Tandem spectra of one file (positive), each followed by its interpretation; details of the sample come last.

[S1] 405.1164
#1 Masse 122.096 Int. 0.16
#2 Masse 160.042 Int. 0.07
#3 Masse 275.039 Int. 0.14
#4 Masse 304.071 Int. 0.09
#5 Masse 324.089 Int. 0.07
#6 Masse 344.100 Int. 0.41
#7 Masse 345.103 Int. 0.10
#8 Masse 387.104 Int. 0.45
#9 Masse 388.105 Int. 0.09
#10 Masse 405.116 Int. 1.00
[M+H]+ of C19H15F3N4O3: Tosufloxacin, NC1CCN(c2nc3c(cc2F)c(=O)c(C(=O)O)cn3-c2ccc(F)cc2F)C1. It comes off at 293 s.
Ranked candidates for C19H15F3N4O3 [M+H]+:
  Tosufloxacin, NC1CCN(c2nc3c(cc2F)c(=O)c(C(=O)O)cn3-c2ccc(F)cc2F)C1 (1.00)
  none of these (0.00)
Peak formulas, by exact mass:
  304.071 C15H9F3N3O+
  344.100 C18H13F3N3O+
  387.104 C19H14F3N4O2+
  405.116 C19H16F3N4O3+ precursor

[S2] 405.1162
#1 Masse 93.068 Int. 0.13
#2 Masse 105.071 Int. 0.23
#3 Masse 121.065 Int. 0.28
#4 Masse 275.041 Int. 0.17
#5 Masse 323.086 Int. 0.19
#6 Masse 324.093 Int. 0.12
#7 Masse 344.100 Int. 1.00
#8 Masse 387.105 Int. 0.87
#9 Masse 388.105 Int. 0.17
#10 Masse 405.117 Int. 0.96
[M+H]+ of C19H15F3N4O3: Tosufloxacin, NC1CCN(c2nc3c(cc2F)c(=O)c(C(=O)O)cn3-c2ccc(F)cc2F)C1. It comes off at 323 s.
Ranked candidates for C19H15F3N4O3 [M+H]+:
  Tosufloxacin, NC1CCN(c2nc3c(cc2F)c(=O)c(C(=O)O)cn3-c2ccc(F)cc2F)C1 (0.91)
  none of these (0.09)
Peak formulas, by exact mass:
  105.071 C5H10FO+
  344.100 C18H13F3N3O+
  387.105 C19H14F3N4O2+
  405.117 C19H16F3N4O3+ precursor

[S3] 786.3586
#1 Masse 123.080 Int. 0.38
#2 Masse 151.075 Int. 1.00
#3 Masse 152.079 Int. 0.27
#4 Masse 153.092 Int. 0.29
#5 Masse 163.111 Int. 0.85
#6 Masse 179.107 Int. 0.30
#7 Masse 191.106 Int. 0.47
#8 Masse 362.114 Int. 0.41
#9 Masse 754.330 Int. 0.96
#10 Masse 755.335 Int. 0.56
C43H51N3O11, [M+H]+: Rifaximin or an isomer (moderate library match). COC1C=COC2(C)Oc3c(C)c(O)c4c(O)c(c5c(nc6cc(C)ccn65)c4c3C2=O)NC(=O)C(C)=CC=CC(C)C(O)C(C)C(O)C(C)C(OC(C)=O)C1C. Class: Phenylpropanoids and polyketides / Macrolactams. It comes off at 376 s.
Peak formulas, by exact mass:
  123.080 C8H11O+
  151.075 C9H11O2+
  153.092 C9H13O2+
  163.111 C11H15O+
  179.107 C11H15O2+
  191.106 C12H15O2+
  754.330 C42H48N3O10+

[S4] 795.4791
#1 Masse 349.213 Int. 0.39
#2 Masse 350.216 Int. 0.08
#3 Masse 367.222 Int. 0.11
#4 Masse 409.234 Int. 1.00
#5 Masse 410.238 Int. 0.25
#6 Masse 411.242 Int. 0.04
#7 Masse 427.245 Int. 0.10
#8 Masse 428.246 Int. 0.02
Ion formula C48H68NaO8+; adduct and structure open. It comes off at 383 s.
Peak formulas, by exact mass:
  349.213 C22H30NaO2+
  367.222 C22H32NaO3+

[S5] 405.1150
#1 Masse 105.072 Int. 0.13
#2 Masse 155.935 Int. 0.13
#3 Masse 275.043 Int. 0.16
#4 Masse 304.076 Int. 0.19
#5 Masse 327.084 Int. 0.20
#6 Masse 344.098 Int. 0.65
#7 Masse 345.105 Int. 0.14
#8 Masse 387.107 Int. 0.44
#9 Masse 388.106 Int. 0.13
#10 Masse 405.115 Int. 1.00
[M+H]+ of C19H15F3N4O3: Tosufloxacin, NC1CCN(c2nc3c(cc2F)c(=O)c(C(=O)O)cn3-c2ccc(F)cc2F)C1. It comes off at 393 s.
Ranked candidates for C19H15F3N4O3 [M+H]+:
  Tosufloxacin, NC1CCN(c2nc3c(cc2F)c(=O)c(C(=O)O)cn3-c2ccc(F)cc2F)C1 (1.00)
  none of these (0.00)
Peak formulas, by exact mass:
  105.072 C5H10FO+
  304.076 C16H12F2NO3+
  344.098 C18H13F3N3O+
  345.105 C18H15F2N2O3+
  387.107 C19H14F3N4O2+
  405.115 C19H16F3N4O3+ precursor

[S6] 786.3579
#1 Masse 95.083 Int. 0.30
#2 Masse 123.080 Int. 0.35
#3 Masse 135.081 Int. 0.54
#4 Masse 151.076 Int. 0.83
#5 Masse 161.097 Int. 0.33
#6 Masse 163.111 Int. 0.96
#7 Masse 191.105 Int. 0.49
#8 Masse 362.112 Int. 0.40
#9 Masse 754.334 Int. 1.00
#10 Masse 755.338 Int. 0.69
C43H51N3O11, [M+H]+: Rifaximin or an isomer (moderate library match). COC1C=COC2(C)Oc3c(C)c(O)c4c(O)c(c5c(nc6cc(C)ccn65)c4c3C2=O)NC(=O)C(C)=CC=CC(C)C(O)C(C)C(O)C(C)C(OC(C)=O)C1C. It comes off at 410 s.
Peak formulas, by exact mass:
  123.080 C8H11O+
  135.081 C9H11O+
  151.076 C9H11O2+
  161.097 C11H13O+
  163.111 C11H15O+
  191.105 C12H15O2+
  362.112 C20H16N3O4+
  754.334 C42H48N3O10+

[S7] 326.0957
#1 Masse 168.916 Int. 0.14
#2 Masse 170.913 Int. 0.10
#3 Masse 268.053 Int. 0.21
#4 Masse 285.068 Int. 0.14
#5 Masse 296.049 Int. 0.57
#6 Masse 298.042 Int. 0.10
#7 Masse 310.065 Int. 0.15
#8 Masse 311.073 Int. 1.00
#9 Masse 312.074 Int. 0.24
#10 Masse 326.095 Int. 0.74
C17H16N3O2S+; most likely C17H15N3O2S as [M+H]+. No structure assigned. It comes off at 442 s.
Peak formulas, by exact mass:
  268.053 C14H10N3OS+
  285.068 C15H13N2O2S+
  296.049 C15H10N3O2S+
  310.065 C16H12N3O2S+
  326.095 C17H16N3O2S+ precursor

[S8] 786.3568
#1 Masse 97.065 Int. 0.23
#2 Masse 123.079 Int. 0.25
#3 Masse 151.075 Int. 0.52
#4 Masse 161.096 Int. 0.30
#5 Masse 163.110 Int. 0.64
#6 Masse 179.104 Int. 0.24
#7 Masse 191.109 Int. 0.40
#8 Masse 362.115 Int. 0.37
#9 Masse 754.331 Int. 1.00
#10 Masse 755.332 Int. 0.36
[M+H]+ of C43H51N3O11. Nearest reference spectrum Rifaximin, COC1C=COC2(C)Oc3c(C)c(O)c4c(O)c(c5c(nc6cc(C)ccn65)c4c3C2=O)NC(=O)C(C)=CC=CC(C)C(O)C(C)C(O)C(C)C(OC(C)=O)C1C; the fit is partial, so an isomer is as likely. It comes off at 444 s.
Peak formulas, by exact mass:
  97.065 C6H9O+
  151.075 C9H11O2+
  161.096 C11H13O+
  179.104 C6H15N2O4+
  754.331 C42H48N3O10+

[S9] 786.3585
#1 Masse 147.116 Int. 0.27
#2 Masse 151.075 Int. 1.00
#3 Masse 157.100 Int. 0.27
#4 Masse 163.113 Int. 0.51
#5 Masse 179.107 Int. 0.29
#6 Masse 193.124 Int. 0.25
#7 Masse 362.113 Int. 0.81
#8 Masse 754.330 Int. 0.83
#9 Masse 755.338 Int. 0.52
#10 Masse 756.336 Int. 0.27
Level 3: C43H51N3O11 | [M+H]+ | Rifaximin or isomer | COC1C=COC2(C)Oc3c(C)c(O)c4c(O)c(c5c(nc6cc(C)ccn65)c4c3C2=O)NC(=O)C(C)=CC=CC(C)C(O)C(C)C(O)C(C)C(OC(C)=O)C1C. It comes off at 445 s.
Peak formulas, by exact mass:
  147.116 C11H15+
  151.075 C9H11O2+
  163.113 C11H15O+
  179.107 C11H15O2+
  362.113 C20H16N3O4+
  754.330 C42H48N3O10+

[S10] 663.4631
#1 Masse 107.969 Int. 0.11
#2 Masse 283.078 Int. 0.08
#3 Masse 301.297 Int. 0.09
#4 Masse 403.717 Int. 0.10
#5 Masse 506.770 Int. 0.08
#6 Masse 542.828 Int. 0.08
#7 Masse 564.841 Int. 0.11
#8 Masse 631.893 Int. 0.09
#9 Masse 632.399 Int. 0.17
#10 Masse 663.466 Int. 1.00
No annotation. It comes off at 458 s.

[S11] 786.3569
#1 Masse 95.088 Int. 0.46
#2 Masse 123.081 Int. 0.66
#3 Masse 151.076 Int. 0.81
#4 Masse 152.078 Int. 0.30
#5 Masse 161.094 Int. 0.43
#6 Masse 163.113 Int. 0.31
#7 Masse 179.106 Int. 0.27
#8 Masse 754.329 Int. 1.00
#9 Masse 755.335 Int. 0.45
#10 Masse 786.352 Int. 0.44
[M+H]+ of C43H51N3O11: Rifaximin, COC1C=COC2(C)Oc3c(C)c(O)c4c(O)c(c5c(nc6cc(C)ccn65)c4c3C2=O)NC(=O)C(C)=CC=CC(C)C(O)C(C)C(O)C(C)C(OC(C)=O)C1C, or an isomer much like it. It comes off at 475 s.
Ranked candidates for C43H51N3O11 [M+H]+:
  Rifaximin, COC1C=COC2(C)Oc3c(C)c(O)c4c(O)c(c5c(nc6cc(C)ccn65)c4c3C2=O)NC(=O)C(C)=CC=CC(C)C(O)C(C)C(O)C(C)C(OC(C)=O)C1C (0.22)
  COC1C=COC2(C)Oc3c(C)c(O)c4c(c3C2=O)C(=N)C(Nc2ccccc2)=C(NC(=O)C(C)=CC=CC(C)C(O)C(C)C(O)C(C)C(OC(C)=O)C1C)C4=O (0.18)
  CCc1ccn2c(c1)nc1c3c4c5cc(O)c3c(O)c(c12)NC(=O)C(C)=CC=CC(C)C(O)C(C)C(O)C(C)C(OC(C)=O)C(C)C(OC)C=COC(C)(O5)C4=O (0.04)
  none of these (0.56)
Peak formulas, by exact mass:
  123.081 C8H11O+
  151.076 C9H11O2+
  163.113 C11H15O+
  179.106 C11H15O2+
  754.329 C42H48N3O10+
  786.352 C43H52N3O11+ precursor

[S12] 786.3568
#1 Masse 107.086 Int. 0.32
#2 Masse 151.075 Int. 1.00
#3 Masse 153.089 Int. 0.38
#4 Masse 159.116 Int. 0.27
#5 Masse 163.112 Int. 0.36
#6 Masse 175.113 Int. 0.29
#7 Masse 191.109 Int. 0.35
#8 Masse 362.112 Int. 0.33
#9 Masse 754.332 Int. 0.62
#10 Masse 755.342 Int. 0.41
[M+H]+ of C43H51N3O11: Rifaximin, COC1C=COC2(C)Oc3c(C)c(O)c4c(O)c(c5c(nc6cc(C)ccn65)c4c3C2=O)NC(=O)C(C)=CC=CC(C)C(O)C(C)C(O)C(C)C(OC(C)=O)C1C, or an isomer much like it. It comes off at 477 s.
Ranked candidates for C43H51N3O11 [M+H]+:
  Rifaximin, COC1C=COC2(C)Oc3c(C)c(O)c4c(O)c(c5c(nc6cc(C)ccn65)c4c3C2=O)NC(=O)C(C)=CC=CC(C)C(O)C(C)C(O)C(C)C(OC(C)=O)C1C (0.23)
  COC1C=COC2(C)Oc3c(C)c(O)c4c(c3C2=O)C(=N)C(Nc2ccccc2)=C(NC(=O)C(C)=CC=CC(C)C(O)C(C)C(O)C(C)C(OC(C)=O)C1C)C4=O (0.18)
  CCc1ccn2c(c1)nc1c3c4c5cc(O)c3c(O)c(c12)NC(=O)C(C)=CC=CC(C)C(O)C(C)C(O)C(C)C(OC(C)=O)C(C)C(OC)C=COC(C)(O5)C4=O (0.04)
  none of these (0.55)
Peak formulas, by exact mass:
  107.086 C8H11+
  151.075 C9H11O2+
  159.116 C12H15+
  163.112 C11H15O+
  175.113 C12H15O+
  362.112 C20H16N3O4+
  754.332 C42H48N3O10+

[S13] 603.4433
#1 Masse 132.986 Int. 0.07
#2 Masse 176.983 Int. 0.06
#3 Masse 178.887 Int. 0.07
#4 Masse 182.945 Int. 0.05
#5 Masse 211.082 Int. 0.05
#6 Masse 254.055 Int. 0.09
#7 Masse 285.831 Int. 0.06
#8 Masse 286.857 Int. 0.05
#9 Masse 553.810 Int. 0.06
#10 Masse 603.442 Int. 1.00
Unknown. It comes off at 508 s.

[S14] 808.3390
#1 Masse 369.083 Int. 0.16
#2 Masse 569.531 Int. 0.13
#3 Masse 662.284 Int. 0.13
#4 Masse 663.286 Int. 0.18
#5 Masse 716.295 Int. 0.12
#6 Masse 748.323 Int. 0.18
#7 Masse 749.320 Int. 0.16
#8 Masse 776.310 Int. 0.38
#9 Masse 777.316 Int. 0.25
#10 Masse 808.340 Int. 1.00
[M+Na]+ of C43H51N3O11: Rifaximin, COC1C=COC2(C)Oc3c(C)c(O)c4c(O)c(c5c(nc6cc(C)ccn65)c4c3C2=O)NC(=O)C(C)=CC=CC(C)C(O)C(C)C(O)C(C)C(OC(C)=O)C1C, or an isomer much like it. It comes off at 511 s.
Ranked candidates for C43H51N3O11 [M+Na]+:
  Rifaximin, COC1C=COC2(C)Oc3c(C)c(O)c4c(O)c(c5c(nc6cc(C)ccn65)c4c3C2=O)NC(=O)C(C)=CC=CC(C)C(O)C(C)C(O)C(C)C(OC(C)=O)C1C (0.28)
  COC1C=COC2(C)Oc3c(C)c(O)c4c(c3C2=O)C(=N)C(Nc2ccccc2)=C(NC(=O)C(C)=CC=CC(C)C(O)C(C)C(O)C(C)C(OC(C)=O)C1C)C4=O (0.06)
  CCc1ccn2c(c1)nc1c3c4c5cc(O)c3c(O)c(c12)NC(=O)C(C)=CC=CC(C)C(O)C(C)C(O)C(C)C(OC(C)=O)C(C)C(OC)C=COC(C)(O5)C4=O (0.04)
  COC1C=COC2(C)Oc3c(C)c(O)c4c(O)c(c5c(nc6c(C)cccn65)c4c3C2=O)NC(=O)C(C)=CC=CC(C)C(O)C(C)C(O)C(C)C(OC(C)=O)C1C (0.03)
  none of these (0.59)
Peak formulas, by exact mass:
  662.284 C37H41N3NaO7+
  776.310 C42H47N3NaO10+
  808.340 C43H51N3NaO11+ precursor

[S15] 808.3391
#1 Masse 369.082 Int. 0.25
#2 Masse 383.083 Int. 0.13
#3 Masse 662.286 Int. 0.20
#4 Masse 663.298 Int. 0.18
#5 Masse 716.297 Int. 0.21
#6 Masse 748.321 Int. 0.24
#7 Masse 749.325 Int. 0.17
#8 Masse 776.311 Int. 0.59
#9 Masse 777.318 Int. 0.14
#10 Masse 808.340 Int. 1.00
[M+Na]+ of C43H51N3O11: Rifaximin, COC1C=COC2(C)Oc3c(C)c(O)c4c(O)c(c5c(nc6cc(C)ccn65)c4c3C2=O)NC(=O)C(C)=CC=CC(C)C(O)C(C)C(O)C(C)C(OC(C)=O)C1C, or an isomer much like it. It comes off at 549 s.
Ranked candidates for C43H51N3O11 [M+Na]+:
  Rifaximin, COC1C=COC2(C)Oc3c(C)c(O)c4c(O)c(c5c(nc6cc(C)ccn65)c4c3C2=O)NC(=O)C(C)=CC=CC(C)C(O)C(C)C(O)C(C)C(OC(C)=O)C1C (0.27)
  COC1C=COC2(C)Oc3c(C)c(O)c4c(c3C2=O)C(=N)C(Nc2ccccc2)=C(NC(=O)C(C)=CC=CC(C)C(O)C(C)C(O)C(C)C(OC(C)=O)C1C)C4=O (0.06)
  CCc1ccn2c(c1)nc1c3c4c5cc(O)c3c(O)c(c12)NC(=O)C(C)=CC=CC(C)C(O)C(C)C(O)C(C)C(OC(C)=O)C(C)C(OC)C=COC(C)(O5)C4=O (0.04)
  COC1C=COC2(C)Oc3c(C)c(O)c4c(O)c(c5c(nc6c(C)cccn65)c4c3C2=O)NC(=O)C(C)=CC=CC(C)C(O)C(C)C(O)C(C)C(OC(C)=O)C1C (0.03)
  none of these (0.60)
Peak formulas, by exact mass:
  748.321 C41H47N3NaO9+
  776.311 C42H47N3NaO10+
  808.340 C43H51N3NaO11+ precursor

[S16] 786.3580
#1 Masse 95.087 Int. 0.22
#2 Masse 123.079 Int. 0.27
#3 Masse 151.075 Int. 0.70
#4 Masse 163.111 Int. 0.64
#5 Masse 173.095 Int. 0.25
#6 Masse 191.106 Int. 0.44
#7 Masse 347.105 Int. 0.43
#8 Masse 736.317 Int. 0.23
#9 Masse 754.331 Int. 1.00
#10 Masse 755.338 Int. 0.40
[M+H]+ of C43H51N3O11. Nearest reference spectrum Rifaximin, COC1C=COC2(C)Oc3c(C)c(O)c4c(O)c(c5c(nc6cc(C)ccn65)c4c3C2=O)NC(=O)C(C)=CC=CC(C)C(O)C(C)C(O)C(C)C(OC(C)=O)C1C; the fit is partial, so an isomer is as likely. It comes off at 551 s.
Peak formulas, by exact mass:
  95.087 C7H11+
  151.075 C9H11O2+
  163.111 C11H15O+
  173.095 C12H13O+
  191.106 C12H15O2+
  754.331 C42H48N3O10+

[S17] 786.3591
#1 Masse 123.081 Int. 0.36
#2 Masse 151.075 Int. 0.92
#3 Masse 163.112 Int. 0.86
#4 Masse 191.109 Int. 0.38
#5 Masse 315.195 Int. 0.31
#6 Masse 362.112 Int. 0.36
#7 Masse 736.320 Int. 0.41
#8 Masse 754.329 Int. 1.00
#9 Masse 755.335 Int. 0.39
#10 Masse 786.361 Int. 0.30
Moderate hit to Rifaximin, COC1C=COC2(C)Oc3c(C)c(O)c4c(O)c(c5c(nc6cc(C)ccn65)c4c3C2=O)NC(=O)C(C)=CC=CC(C)C(O)C(C)C(O)C(C)C(OC(C)=O)C1C; C43H51N3O11 as [M+H]+. The formula is firmer than the structure. Belongs to Phenylpropanoids and polyketides > Macrolactams. It comes off at 553 s.
Peak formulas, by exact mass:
  123.081 C8H11O+
  151.075 C9H11O2+
  163.112 C11H15O+
  315.195 C20H27O3+
  362.112 C20H16N3O4+
  736.320 C42H46N3O9+
  754.329 C42H48N3O10+
  786.361 C43H52N3O11+ precursor

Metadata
Mass spectrometer: maXis
Run type: standard
Method: maXis, positive mode
Material: 137 standards mixture
Dose: 5uM
Title: 137 Standards maXis No Background Positive
